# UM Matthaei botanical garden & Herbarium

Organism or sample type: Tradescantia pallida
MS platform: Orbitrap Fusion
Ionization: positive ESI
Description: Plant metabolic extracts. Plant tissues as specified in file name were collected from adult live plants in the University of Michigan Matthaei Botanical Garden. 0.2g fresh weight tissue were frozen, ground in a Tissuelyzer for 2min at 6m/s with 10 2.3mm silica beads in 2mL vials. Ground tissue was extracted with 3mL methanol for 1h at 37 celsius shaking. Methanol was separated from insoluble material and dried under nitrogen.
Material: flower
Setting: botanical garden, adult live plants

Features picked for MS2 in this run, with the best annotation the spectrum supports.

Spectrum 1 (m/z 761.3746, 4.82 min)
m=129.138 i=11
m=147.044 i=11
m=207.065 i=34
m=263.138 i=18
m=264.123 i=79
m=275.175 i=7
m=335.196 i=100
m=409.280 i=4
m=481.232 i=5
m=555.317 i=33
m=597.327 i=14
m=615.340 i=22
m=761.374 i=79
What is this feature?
No annotation.

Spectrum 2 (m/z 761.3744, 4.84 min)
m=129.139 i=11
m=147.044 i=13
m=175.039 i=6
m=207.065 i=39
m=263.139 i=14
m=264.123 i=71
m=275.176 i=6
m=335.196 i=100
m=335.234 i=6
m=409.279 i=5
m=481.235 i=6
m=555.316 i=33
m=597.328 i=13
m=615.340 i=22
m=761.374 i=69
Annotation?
No annotation.

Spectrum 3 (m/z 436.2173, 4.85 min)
m=69.071 i=8 (C5H9+)
m=71.050 i=13 (C4H7O+)
m=81.071 i=14 (C6H9+)
m=93.070 i=19 (C7H9+)
m=95.086 i=8 (C7H11+)
m=107.086 i=15 (C8H11+)
m=123.117 i=8 (C9H15+)
m=125.132 i=5 (C9H17+)
m=135.117 i=55 (C10H15+)
m=153.127 i=100 (C10H17O+)
m=216.767 i=4
m=338.057 i=7
m=338.092 i=7
m=366.823 i=5
Identity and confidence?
C19H34NO10+; most likely C19H30O10 as [M+NH4]+. No structure assigned. (p = 0.96)
